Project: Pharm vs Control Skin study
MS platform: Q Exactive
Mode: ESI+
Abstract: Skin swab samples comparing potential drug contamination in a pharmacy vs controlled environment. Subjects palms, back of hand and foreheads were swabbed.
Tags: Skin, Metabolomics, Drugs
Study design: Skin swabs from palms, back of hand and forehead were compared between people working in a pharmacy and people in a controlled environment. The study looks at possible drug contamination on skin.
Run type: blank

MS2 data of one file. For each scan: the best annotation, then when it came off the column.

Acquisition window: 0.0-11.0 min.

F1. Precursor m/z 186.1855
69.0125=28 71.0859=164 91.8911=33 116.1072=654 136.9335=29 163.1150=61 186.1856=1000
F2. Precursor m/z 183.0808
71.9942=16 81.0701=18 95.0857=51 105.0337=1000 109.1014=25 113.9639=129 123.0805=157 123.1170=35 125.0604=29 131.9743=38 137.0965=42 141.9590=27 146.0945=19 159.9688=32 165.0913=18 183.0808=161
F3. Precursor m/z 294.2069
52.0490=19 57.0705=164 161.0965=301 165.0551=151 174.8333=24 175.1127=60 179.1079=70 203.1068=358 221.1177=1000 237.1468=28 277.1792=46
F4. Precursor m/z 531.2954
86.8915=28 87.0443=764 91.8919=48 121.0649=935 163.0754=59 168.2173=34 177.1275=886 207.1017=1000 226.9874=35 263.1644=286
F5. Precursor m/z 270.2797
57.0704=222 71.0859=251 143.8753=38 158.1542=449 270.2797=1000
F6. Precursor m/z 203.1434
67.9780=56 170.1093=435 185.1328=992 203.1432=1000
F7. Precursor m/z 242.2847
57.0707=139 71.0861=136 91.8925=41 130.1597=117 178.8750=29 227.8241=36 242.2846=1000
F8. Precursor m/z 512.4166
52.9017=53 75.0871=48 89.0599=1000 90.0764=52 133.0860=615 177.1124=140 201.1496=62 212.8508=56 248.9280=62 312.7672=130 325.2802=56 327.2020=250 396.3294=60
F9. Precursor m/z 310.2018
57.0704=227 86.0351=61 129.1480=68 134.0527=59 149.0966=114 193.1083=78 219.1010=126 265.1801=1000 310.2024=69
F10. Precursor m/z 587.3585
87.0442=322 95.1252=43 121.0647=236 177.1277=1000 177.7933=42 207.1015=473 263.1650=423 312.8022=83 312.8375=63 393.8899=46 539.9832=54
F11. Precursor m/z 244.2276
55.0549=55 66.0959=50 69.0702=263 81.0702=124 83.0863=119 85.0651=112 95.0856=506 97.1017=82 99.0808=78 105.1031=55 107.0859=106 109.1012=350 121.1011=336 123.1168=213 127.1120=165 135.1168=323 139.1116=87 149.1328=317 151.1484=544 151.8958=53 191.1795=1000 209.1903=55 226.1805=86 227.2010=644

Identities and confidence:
F1 (186.1855): Likely formula C11H23NO ([M+H]+, ion C11H24NO+). Retention time: 4.8 min.
Possible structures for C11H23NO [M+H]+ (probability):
- CCC(C)CNC(=O)C(C)C(C)C (in silico), p=12%
- N-[(2S)-2-methylbutyl]hexanamide, CCCCCC(=O)NCC(C)CC, p=8%
- 3-methyl-N-(2-methylbutyl)pentanamide, CCC(C)CNC(=O)CC(C)CC, p=8%
- N-pentylhexanamide, CCCCCNC(=O)CCCCC, p=7%
- not listed, p=65%
F2 (183.0808): [M+H]+ of C13H10O: Benzophenone, O=C(c1ccccc1)c1ccccc1. Class: Benzene and substituted derivatives. Retention time: 4.6 min.
Possible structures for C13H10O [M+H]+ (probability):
- Benzophenone, O=C(c1ccccc1)c1ccccc1, p=93%
- not listed, p=7%
F3 (294.2069): Composition C17H28NO3+; not identified further. Class: Benzene and substituted derivatives. Retention time: 5.4 min.
F4 (531.2954): Composition C30H43O8+; not identified further. Class: Benzene and substituted derivatives. Retention time: 6.0 min.
F5 (270.2797): Likely formula C17H35NO ([M+H]+, ion C17H36NO+). Retention time: 6.5 min.
Possible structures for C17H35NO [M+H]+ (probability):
- N,N-bis(2-ethylhexyl)formamide, CCCCC(CC)CN(C=O)CC(CC)CCCC, p=28%
- N,N-dioctylformamide, CCCCCCCCN(C=O)CCCCCCCC, p=6%
- N-octylnonanamide, CCCCCCCCNC(=O)CCCCCCCC, p=4%
- not listed, p=62%
F6 (203.1434): Composition C14H19O+; not identified further. Retention time: 5.0 min.
F7 (242.2847): Composition C16H36N+; not identified further. Class: Organonitrogen compounds. Retention time: 4.6 min.
F8 (512.4166): Likely formula C26H54O8 ([M+NH4]+, ion C26H58NO8+). Class: Organooxygen compounds. Retention time: 5.8 min.
Possible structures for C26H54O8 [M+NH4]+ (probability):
- Dodecylheptaglycol, CCCCCCCCCCCCOCCOCCOCCOCCOCCOCCOCCO, p=30%
- CCCCCCCCCCC(C)OCCOCCOCCOCCOCCOCCOCCO (in silico), p=5%
- not listed, p=65%
F9 (310.2018): Composition C17H28NO4+; not identified further. Retention time: 4.8 min.
F10 (587.3585): [M+H]+ of C34H50O8; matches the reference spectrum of Oc1c(C)cc(CCC(=O)OCCOCCOCCOC(=O)CCc2cc(C)c(O)c(C(C)(C)C)c2)cc1C(C)(C)C. Retention time: 6.0 min.
F11 (244.2276): Composition C14H30NO2+; not identified further. Retention time: 4.8 min.
